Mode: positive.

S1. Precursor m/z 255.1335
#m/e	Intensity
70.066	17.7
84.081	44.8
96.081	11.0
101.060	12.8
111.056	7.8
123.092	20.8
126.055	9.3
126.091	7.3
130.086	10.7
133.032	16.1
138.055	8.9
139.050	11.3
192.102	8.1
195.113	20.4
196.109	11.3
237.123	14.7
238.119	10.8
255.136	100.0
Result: Composition C12H19N2O4+; not identified further. Likely class: Carboxylic acids and derivatives. Retention 0.4 min.
Fragment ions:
70.066 C4H8N+
84.081 C5H10N+
96.081 C6H10N+
101.060 C5H9O2+
111.056 C5H7N2O+
123.092 C7H11N2+
126.055 C6H8NO2+
126.091 C7H12NO+
130.086 C6H12NO2+
138.055 C7H8NO2+
139.050 C6H7N2O2+
192.102 C11H14NO2+
195.113 C10H15N2O2+
196.109 C11H16O3+•
237.123 C12H17N2O3+
255.136 C12H19N2O4+ (precursor)

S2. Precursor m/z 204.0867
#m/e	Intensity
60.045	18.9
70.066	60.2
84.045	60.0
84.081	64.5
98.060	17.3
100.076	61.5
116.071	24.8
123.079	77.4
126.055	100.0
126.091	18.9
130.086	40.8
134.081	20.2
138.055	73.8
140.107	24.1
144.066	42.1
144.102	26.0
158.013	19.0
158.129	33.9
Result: Composition C8H14NO5+; not identified further. Retention 0.3 min.
Possible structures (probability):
N-acetylglucosamine, CC(=O)NC1C(O)OC(CO)C(O)C1O as [M+H-H2O]+ 0.19
CC(=O)NC1C2OCC(O2)C(O)C1O as [M+H]+ 0.09
something else 0.72
Fragment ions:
60.045 C2H6NO+
70.066 C4H8N+
84.045 C4H6NO+
84.081 C5H10N+
98.060 C5H8NO+
100.076 C5H10NO+
116.071 C5H10NO2+
126.055 C6H8NO2+
126.091 C7H12NO+
130.086 C6H12NO2+
134.081 C5H12NO3+
138.055 C7H8NO2+
144.066 C6H10NO3+

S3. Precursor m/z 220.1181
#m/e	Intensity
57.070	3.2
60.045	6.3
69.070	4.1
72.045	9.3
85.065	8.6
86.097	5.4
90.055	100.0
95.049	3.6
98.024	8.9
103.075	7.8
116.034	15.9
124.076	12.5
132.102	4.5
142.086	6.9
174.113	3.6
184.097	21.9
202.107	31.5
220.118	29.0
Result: Level 2: pantothenic acid | C9H17NO5 | [M+H]+ | CC(C)(CO)C(O)C(=O)NCCC(=O)O. Class: Organic oxygen compounds / Organooxygen compounds. Retention 0.5 min.
Fragment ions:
57.070 C4H9+
69.070 C5H9+
72.045 C3H6NO+
85.065 C5H9O+
86.097 C5H12N+
90.055 C3H8NO2+
95.049 C6H7O+
98.024 C4H4NO2+
103.075 C5H11O2+ (piece *C(O)C(C)(C)CO)
116.034 C4H6NO3+ (piece *C(=O)NCCC(=O)O)
124.076 C7H10NO+
142.086 C7H12NO2+
174.113 C8H16NO3+
184.097 C9H14NO3+
202.107 C9H16NO4+
220.118 C9H18NO5+ (precursor)

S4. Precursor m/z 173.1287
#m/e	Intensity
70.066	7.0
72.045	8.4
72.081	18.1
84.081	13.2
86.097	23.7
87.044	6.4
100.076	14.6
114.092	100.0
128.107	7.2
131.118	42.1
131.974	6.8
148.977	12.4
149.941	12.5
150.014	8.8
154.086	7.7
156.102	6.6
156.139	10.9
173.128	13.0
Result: Composition C8H17N2O2+; not identified further. Likely class: Carboxylic acids and derivatives. Retention 0.5 min.
Fragment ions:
70.066 C4H8N+
72.045 C3H6NO+
72.081 C4H10N+
84.081 C5H10N+
86.097 C5H12N+
87.044 C4H7O2+
100.076 C5H10NO+
114.092 C6H12NO+
128.107 C7H14NO+
131.118 C6H15N2O+
156.102 C8H14NO2+
173.128 C8H17N2O2+ (precursor)

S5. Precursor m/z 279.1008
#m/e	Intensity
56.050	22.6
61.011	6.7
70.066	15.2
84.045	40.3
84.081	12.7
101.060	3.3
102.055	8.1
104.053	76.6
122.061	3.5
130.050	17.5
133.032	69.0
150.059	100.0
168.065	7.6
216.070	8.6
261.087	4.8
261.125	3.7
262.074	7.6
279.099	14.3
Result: Neutral formula C10H18N2O5S ([M+H]+); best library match gamma-Glutamylmethionine, SMILES OC(=O)C(N)CCC(=O)NC(CCSC)C(=O)O. (Carboxylic acids and derivatives). Retention 0.5 min.
Fragment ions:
56.050 C3H6N+
61.011 C2H5S+
84.045 C4H6NO+
102.055 C4H8NO2+ (piece *CCC(N)C(=O)O)
104.053 C4H10NS+
122.061 C7H8NO+
130.050 C5H8NO3+ (piece *C(=O)CCC(N)C(=O)O)
133.032 C5H9O2S+ (piece *C(CCSC)C(=O)O)
150.059 C5H12NO2S+ (piece *NC(CCSC)C(=O)O)
168.065 C8H10NO3+
216.070 C9H14NO3S+
262.074 C10H16NO5S+
279.099 C10H19N2O5S+ (precursor)

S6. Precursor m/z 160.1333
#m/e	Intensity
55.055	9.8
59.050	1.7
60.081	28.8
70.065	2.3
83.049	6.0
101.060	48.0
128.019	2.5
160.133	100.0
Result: Composition C8H18NO2+; not identified further. Retention 0.3 min.
Fragment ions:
55.055 C4H7+
60.081 C3H10N+
70.065 C4H8N+
83.049 C5H7O+
101.060 C5H9O2+
160.133 C8H18NO2+ (precursor)

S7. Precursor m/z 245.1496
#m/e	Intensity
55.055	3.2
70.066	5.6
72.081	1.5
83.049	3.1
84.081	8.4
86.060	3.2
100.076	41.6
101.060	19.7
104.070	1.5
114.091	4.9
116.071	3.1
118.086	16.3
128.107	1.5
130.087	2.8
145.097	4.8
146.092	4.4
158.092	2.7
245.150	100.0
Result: Composition C11H21N2O4+; not identified further. Likely class: Carboxylic acids and derivatives. Retention 0.5 min.
Fragment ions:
55.055 C4H7+
70.066 C4H8N+
83.049 C5H7O+
84.081 C5H10N+
86.060 C4H8NO+
100.076 C5H10NO+
101.060 C5H9O2+
114.091 C6H12NO+
116.071 C5H10NO2+
118.086 C5H12NO2+
130.087 C6H12NO2+
145.097 C6H13N2O2+
245.150 C11H21N2O4+ (precursor)

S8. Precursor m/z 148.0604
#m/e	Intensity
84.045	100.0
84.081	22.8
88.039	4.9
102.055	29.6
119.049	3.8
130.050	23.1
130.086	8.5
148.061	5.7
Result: [M+H]+ of C5H9NO4. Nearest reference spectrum glutamic acid, NC(CCC(=O)O)C(=O)O; the fit is partial, so an isomer is as likely. Class: Organic acids and derivatives > Carboxylic acids and derivatives. Retention 0.4 min.
Fragment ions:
84.045 C4H6NO+
102.055 C4H8NO2+
130.050 C5H8NO3+
148.061 C5H10NO4+ (precursor)

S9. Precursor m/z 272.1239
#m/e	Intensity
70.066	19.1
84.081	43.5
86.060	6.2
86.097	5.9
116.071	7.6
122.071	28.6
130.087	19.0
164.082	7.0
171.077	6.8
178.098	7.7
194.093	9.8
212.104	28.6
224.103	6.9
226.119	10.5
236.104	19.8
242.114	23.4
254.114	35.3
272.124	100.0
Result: Composition C11H18N3O5+; not identified further. Retention 0.3 min.
Fragment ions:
70.066 C4H8N+
84.081 C5H10N+
86.060 C4H8NO+
86.097 C5H12N+
116.071 C5H10NO2+
122.071 C6H8N3+
130.087 C6H12NO2+
164.082 C8H10N3O+
171.077 C7H11N2O3+
178.098 C9H12N3O+
194.093 C9H12N3O2+
212.104 C9H14N3O3+
224.103 C10H14N3O3+
226.119 C10H16N3O3+
236.104 C11H14N3O3+
242.114 C10H16N3O4+
254.114 C11H16N3O4+
272.124 C11H18N3O5+ (precursor)

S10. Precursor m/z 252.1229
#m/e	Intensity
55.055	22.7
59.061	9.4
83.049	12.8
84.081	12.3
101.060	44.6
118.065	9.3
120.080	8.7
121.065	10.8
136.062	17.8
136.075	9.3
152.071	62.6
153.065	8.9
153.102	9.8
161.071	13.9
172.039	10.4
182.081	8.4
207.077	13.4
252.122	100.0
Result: Composition C13H18NO4+; not identified further. Retention 0.4 min.
Fragment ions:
55.055 C4H7+
83.049 C5H7O+
84.081 C5H10N+
101.060 C5H9O2+
118.065 C8H8N+
120.080 C8H10N+
121.065 C8H9O+
136.075 C8H10NO+
152.071 C8H10NO2+
172.039 C10H6NO2+
182.081 C9H12NO3+
252.122 C13H18NO4+ (precursor)

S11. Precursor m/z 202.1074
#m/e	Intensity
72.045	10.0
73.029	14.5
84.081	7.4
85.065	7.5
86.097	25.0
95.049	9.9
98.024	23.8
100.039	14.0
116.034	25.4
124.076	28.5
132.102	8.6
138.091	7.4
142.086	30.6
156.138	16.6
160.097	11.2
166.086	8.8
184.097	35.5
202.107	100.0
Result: Composition C9H16NO4+; not identified further. Likely class: Organooxygen compounds. Retention 0.5 min.
Fragment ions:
72.045 C3H6NO+
73.029 C3H5O2+
84.081 C5H10N+
85.065 C5H9O+
86.097 C5H12N+
95.049 C6H7O+
98.024 C4H4NO2+
100.039 C4H6NO2+
116.034 C4H6NO3+
124.076 C7H10NO+
132.102 C6H14NO2+
138.091 C8H12NO+
142.086 C7H12NO2+
160.097 C7H14NO3+
166.086 C9H12NO2+
184.097 C9H14NO3+
202.107 C9H16NO4+ (precursor)

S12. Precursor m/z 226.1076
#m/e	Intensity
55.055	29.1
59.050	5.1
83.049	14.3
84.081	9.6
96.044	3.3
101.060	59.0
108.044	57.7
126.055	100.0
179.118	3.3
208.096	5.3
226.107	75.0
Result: C11H16NO4+; most likely C11H15NO4 as [M+H]+. No structure assigned. Retention 0.4 min.
Possible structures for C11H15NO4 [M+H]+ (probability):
5-(3-hydroxy-2-methyl-4-oxo-1-pyridinyl)pentanoic acid, Cc1c(O)c(=O)ccn1CCCCC(=O)O 0.24
something else 0.76
Fragment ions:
55.055 C4H7+
59.050 C3H7O+
83.049 C5H7O+
84.081 C5H10N+
101.060 C5H9O2+
108.044 C6H6NO+
126.055 C6H8NO2+
208.096 C11H14NO3+
226.107 C11H16NO4+ (precursor)

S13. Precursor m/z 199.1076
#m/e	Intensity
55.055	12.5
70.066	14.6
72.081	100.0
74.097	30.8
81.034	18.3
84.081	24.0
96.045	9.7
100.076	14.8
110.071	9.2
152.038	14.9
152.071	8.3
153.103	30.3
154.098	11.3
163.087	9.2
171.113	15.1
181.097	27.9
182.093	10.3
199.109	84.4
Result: Composition C9H15N2O3+; not identified further. Retention 0.4 min.
Fragment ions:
55.055 C4H7+
70.066 C4H8N+
72.081 C4H10N+
74.097 C4H12N+
81.034 C5H5O+
84.081 C5H10N+
96.045 C5H6NO+
100.076 C5H10NO+
152.071 C8H10NO2+
153.103 C8H13N2O+
163.087 C9H11N2O+
171.113 C8H15N2O2+
181.097 C9H13N2O2+
199.109 C9H15N2O3+ (precursor)

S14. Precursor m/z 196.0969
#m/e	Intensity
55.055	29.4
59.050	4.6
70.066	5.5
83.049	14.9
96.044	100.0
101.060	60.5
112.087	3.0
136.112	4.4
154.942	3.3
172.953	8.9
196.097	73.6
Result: Composition C10H14NO3+; not identified further. Retention 0.3 min.
Possible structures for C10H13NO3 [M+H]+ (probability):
5-(4-oxo-1-pyridinyl)pentanoic acid, O=C(O)CCCCn1ccc(=O)cc1 0.14
O=C([O-])CCCC[n+]1cccc(O)c1 (in silico) 0.03
something else 0.83
Fragment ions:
55.055 C4H7+
59.050 C3H7O+
70.066 C4H8N+
83.049 C5H7O+
96.044 C5H6NO+
101.060 C5H9O2+
196.097 C10H14NO3+ (precursor)

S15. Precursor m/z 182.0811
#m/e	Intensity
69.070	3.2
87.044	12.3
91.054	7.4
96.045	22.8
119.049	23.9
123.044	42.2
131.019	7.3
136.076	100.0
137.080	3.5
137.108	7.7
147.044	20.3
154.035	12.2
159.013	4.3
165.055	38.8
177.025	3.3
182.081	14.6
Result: C9H11NO3, [M+H]+: Tyrosine or an isomer (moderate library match). NC(Cc1ccc(O)cc1)C(=O)O. Class: Carboxylic acids and derivatives. Retention 0.3 min.
Fragment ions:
91.054 C7H7+
119.049 C8H7O+
123.044 C7H7O2+
136.076 C8H10NO+
147.044 C9H7O2+
165.055 C9H9O3+
182.081 C9H12NO3+ (precursor)

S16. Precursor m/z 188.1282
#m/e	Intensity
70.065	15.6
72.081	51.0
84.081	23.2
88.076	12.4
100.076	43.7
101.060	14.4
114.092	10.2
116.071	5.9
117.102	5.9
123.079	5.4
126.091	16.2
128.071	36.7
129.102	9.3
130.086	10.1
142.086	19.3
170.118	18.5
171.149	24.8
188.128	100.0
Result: C9H18NO3+; most likely C9H17NO3 as [M+H]+. No structure assigned. Retention 0.3 min.
Fragment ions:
70.065 C4H8N+
72.081 C4H10N+
84.081 C5H10N+
88.076 C4H10NO+
100.076 C5H10NO+
101.060 C5H9O2+
114.092 C6H12NO+
116.071 C5H10NO2+
126.091 C7H12NO+
128.071 C6H10NO2+
130.086 C6H12NO2+
142.086 C7H12NO2+
170.118 C9H16NO2+
188.128 C9H18NO3+ (precursor)

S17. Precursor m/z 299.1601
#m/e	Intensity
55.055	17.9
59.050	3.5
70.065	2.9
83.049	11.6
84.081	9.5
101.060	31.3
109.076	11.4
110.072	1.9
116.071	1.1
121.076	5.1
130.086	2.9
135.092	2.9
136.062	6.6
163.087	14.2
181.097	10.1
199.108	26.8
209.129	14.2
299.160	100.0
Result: Ion formula probably C14H23N2O5+. This ion alone may not settle the call. Retention 0.3 min.
Fragment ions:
55.055 C4H7+
59.050 C3H7O+
70.065 C4H8N+
83.049 C5H7O+
84.081 C5H10N+
101.060 C5H9O2+
109.076 C6H9N2+
121.076 C7H9N2+
130.086 C6H12NO2+
135.092 C8H11N2+
163.087 C9H11N2O+
181.097 C9H13N2O2+
199.108 C9H15N2O3+
209.129 C11H17N2O2+
299.160 C14H23N2O5+ (precursor)

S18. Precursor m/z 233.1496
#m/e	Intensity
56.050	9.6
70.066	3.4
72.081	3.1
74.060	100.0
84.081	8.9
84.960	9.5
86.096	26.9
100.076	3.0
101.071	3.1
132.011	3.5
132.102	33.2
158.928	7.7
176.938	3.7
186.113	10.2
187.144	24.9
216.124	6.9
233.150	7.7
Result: Composition C10H21N2O4+; not identified further. Likely class: Carboxylic acids and derivatives. Retention 0.5 min.
Fragment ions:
56.050 C3H6N+
74.060 C3H8NO+
84.081 C5H10N+
86.096 C5H12N+
132.102 C6H14NO2+
186.113 C9H16NO3+
187.144 C9H19N2O2+
216.124 C10H18NO4+
233.150 C10H21N2O4+ (precursor)

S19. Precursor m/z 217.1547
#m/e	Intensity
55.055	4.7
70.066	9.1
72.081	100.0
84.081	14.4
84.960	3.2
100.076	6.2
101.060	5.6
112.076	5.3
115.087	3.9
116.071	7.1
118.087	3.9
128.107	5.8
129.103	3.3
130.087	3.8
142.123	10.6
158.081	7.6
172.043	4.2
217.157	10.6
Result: C10H21N2O3+; most likely C10H20N2O3 as [M+H]+. No structure assigned. Likely class: Carboxylic acids and derivatives. Retention 0.4 min.
Fragment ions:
55.055 C4H7+
70.066 C4H8N+
72.081 C4H10N+
84.081 C5H10N+
100.076 C5H10NO+
101.060 C5H9O2+
112.076 C6H10NO+
116.071 C5H10NO2+
128.107 C7H14NO+
142.123 C8H16NO+
158.081 C7H12NO3+
217.157 C10H21N2O3+ (precursor)

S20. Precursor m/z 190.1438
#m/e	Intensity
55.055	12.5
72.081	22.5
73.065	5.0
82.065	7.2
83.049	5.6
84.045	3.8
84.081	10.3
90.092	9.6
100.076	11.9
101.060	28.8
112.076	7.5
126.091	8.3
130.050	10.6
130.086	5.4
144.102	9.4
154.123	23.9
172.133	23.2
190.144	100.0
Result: C9H20NO3+; most likely C9H19NO3 as [M+H]+. No structure assigned. Retention 0.4 min.
Possible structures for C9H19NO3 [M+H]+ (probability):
CC(O)C(C)NCCCCC(=O)O (in silico) 0.08
5-(4-hydroxybutylamino)pentanoic acid, O=C(O)CCCCNCCCCO 0.07
something else 0.85
Fragment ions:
55.055 C4H7+
72.081 C4H10N+
73.065 C4H9O+
82.065 C5H8N+
83.049 C5H7O+
84.045 C4H6NO+
84.081 C5H10N+
90.092 C4H12NO+
100.076 C5H10NO+
101.060 C5H9O2+
112.076 C6H10NO+
126.091 C7H12NO+
130.086 C6H12NO2+
144.102 C7H14NO2+
154.123 C9H16NO+
172.133 C9H18NO2+
190.144 C9H20NO3+ (precursor)

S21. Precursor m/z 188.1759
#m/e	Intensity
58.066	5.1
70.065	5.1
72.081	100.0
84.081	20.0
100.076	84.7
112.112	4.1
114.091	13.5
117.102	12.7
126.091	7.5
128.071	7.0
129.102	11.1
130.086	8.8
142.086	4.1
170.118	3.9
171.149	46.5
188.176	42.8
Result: Neutral formula C9H21N3O ([M+H]+); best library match N1-Acetylspermidine, SMILES CC(=O)NCCCNCCCCN. Compound class: Carboximidic acids and derivatives. Retention 0.2 min.
Fragment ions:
58.066 C3H8N+
70.065 C4H8N+
72.081 C4H10N+ (piece *CCCCN)
84.081 C5H10N+
100.076 C5H10NO+ (piece *CCCNC(C)=O)
112.112 C7H14N+
114.091 C6H12NO+
117.102 C5H13N2O+ (piece *NCCCNC(C)=O)
129.102 C6H13N2O+ (piece *CNCCCNC(C)=O)
171.149 C9H19N2O+
188.176 C9H22N3O+ (precursor)

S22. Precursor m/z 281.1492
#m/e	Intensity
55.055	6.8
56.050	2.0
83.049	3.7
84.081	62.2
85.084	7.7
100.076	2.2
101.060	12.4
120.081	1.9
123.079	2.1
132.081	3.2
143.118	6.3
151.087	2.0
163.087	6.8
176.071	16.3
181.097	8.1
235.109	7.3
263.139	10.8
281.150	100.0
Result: C14H21N2O4+; most likely C14H20N2O4 as [M+H]+. No structure assigned. Retention 0.5 min.
Possible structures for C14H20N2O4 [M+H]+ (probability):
2-(5-aminopentanoylamino)-3-(4-hydroxyphenyl)propanoic acid, NCCCCC(=O)NC(Cc1ccc(O)cc1)C(=O)O 0.31
Val-Tyr, CC(C)C(N)C(=O)NC(Cc1ccc(O)cc1)C(=O)O 0.08
something else 0.61
Fragment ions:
55.055 C4H7+
83.049 C5H7O+
84.081 C5H10N+
101.060 C5H9O2+
132.081 C9H10N+
143.118 C7H15N2O+
163.087 C9H11N2O+
176.071 C10H10NO2+
181.097 C9H13N2O2+
235.109 C12H15N2O3+
263.139 C14H19N2O3+
281.150 C14H21N2O4+ (precursor)

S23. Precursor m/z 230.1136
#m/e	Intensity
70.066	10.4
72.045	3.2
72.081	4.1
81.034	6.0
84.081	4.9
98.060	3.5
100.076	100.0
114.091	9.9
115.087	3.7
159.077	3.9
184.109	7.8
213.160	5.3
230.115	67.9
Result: Composition C9H16N3O4+; not identified further. Retention 0.4 min.
Fragment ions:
70.066 C4H8N+
72.081 C4H10N+
81.034 C5H5O+
84.081 C5H10N+
100.076 C5H10NO+
114.091 C6H12NO+
184.109 C8H14N3O2+
230.115 C9H16N3O4+ (precursor)

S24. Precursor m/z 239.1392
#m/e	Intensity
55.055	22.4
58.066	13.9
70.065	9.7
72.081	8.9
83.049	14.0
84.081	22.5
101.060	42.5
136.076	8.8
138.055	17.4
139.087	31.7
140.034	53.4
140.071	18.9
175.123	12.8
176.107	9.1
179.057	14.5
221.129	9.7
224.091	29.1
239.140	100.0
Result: C12H19N2O3+; most likely C12H15NO3 as [M+NH4]+. No structure assigned. Retention 0.4 min.
Fragment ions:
55.055 C4H7+
58.066 C3H8N+
70.065 C4H8N+
72.081 C4H10N+
83.049 C5H7O+
84.081 C5H10N+
101.060 C5H9O2+
136.076 C8H10NO+
138.055 C7H8NO2+
139.087 C7H11N2O+
140.034 C6H6NO3+
140.071 C7H10NO2+
175.123 C11H15N2+
176.107 C11H14NO+
221.129 C12H17N2O2+
239.140 C12H19N2O3+ (precursor)

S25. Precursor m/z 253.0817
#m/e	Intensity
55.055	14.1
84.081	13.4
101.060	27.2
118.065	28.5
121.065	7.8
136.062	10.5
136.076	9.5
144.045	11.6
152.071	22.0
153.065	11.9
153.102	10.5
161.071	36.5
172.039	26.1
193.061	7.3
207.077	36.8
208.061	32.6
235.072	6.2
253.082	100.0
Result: C11H13N2O5+; most likely C11H12N2O5 as [M+H]+. No structure assigned. Retention 0.4 min.
Possible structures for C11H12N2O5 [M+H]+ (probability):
2-[(2-aminobenzoyl)amino]butanedioic acid, Nc1ccccc1C(=O)NC(CC(=O)O)C(=O)O 0.10
something else 0.90
Fragment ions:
55.055 C4H7+
84.081 C5H10N+
101.060 C5H9O2+
118.065 C8H8N+
121.065 C8H9O+
136.076 C8H10NO+
144.045 C9H6NO+
152.071 C8H10NO2+
153.065 C7H9N2O2+
153.102 C8H13N2O+
161.071 C9H9N2O+
172.039 C10H6NO2+
193.061 C9H9N2O3+
207.077 C10H11N2O3+
208.061 C10H10NO4+
235.072 C11H11N2O4+
253.082 C11H13N2O5+ (precursor)

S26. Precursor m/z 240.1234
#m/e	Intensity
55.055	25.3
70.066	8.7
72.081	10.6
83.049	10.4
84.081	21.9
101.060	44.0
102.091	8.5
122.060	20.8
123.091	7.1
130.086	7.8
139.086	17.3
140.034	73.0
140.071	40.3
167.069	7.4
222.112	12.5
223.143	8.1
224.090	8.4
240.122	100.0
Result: Composition C12H18NO4+; not identified further. Retention 0.4 min.
Possible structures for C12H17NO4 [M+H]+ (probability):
O=C(O)C1(NCc2ccc(CO)o2)CCCC1 0.14
something else 0.86
Fragment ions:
55.055 C4H7+
70.066 C4H8N+
72.081 C4H10N+
83.049 C5H7O+
84.081 C5H10N+
101.060 C5H9O2+
102.091 C5H12NO+
122.060 C7H8NO+
130.086 C6H12NO2+
140.034 C6H6NO3+
140.071 C7H10NO2+
222.112 C12H16NO3+
240.122 C12H18NO4+ (precursor)

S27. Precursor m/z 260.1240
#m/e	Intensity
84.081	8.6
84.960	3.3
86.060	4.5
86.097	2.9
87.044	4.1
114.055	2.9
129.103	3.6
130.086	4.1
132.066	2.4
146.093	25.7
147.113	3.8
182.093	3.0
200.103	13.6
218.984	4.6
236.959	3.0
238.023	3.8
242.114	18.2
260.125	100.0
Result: Composition C10H18N3O5+; not identified further. Retention 0.3 min.
Fragment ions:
84.081 C5H10N+
86.060 C4H8NO+
86.097 C5H12N+
87.044 C4H7O2+
114.055 C5H8NO2+
129.103 C6H13N2O+
130.086 C6H12NO2+
132.066 C5H10NO3+
146.093 C5H12N3O2+
147.113 C6H15N2O2+
182.093 C8H12N3O2+
200.103 C8H14N3O3+
242.114 C10H16N3O4+
260.125 C10H18N3O5+ (precursor)

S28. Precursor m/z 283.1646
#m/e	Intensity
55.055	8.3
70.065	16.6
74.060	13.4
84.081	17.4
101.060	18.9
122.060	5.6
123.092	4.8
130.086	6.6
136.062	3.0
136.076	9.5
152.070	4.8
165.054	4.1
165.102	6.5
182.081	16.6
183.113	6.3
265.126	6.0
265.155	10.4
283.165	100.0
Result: Level 4: C14H22N2O4 | [M+H]+. Retention 0.4 min.
Fragment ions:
55.055 C4H7+
70.065 C4H8N+
74.060 C3H8NO+
84.081 C5H10N+
101.060 C5H9O2+
122.060 C7H8NO+
123.092 C7H11N2+
130.086 C6H12NO2+
136.076 C8H10NO+
152.070 C8H10NO2+
165.054 C9H9O3+
165.102 C9H13N2O+
182.081 C9H12NO3+
183.113 C9H15N2O2+
265.155 C14H21N2O3+
283.165 C14H23N2O4+ (precursor)

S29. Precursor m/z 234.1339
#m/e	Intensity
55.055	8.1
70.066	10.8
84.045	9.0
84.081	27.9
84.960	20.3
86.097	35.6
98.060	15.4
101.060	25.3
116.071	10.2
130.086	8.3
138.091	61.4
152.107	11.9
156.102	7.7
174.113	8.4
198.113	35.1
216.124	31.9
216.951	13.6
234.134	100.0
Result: C10H20NO5+; most likely C10H19NO5 as [M+H]+. No structure assigned. Retention 0.3 min.
Fragment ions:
55.055 C4H7+
70.066 C4H8N+
84.045 C4H6NO+
84.081 C5H10N+
86.097 C5H12N+
98.060 C5H8NO+
101.060 C5H9O2+
116.071 C5H10NO2+
130.086 C6H12NO2+
138.091 C8H12NO+
152.107 C9H14NO+
156.102 C8H14NO2+
174.113 C8H16NO3+
198.113 C10H16NO3+
216.124 C10H18NO4+
234.134 C10H20NO5+ (precursor)

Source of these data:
Sample origin: Rattus norvegicus
Instrument: Q Exactive
Preparation in this study: Fecal extracts analysed by reversed-phase C18 LC-MS/MS on a Q Exactive in positive mode.
Material: feces
Treatment: control diet
Study: ONR Primary - Rat - fecal
Accession: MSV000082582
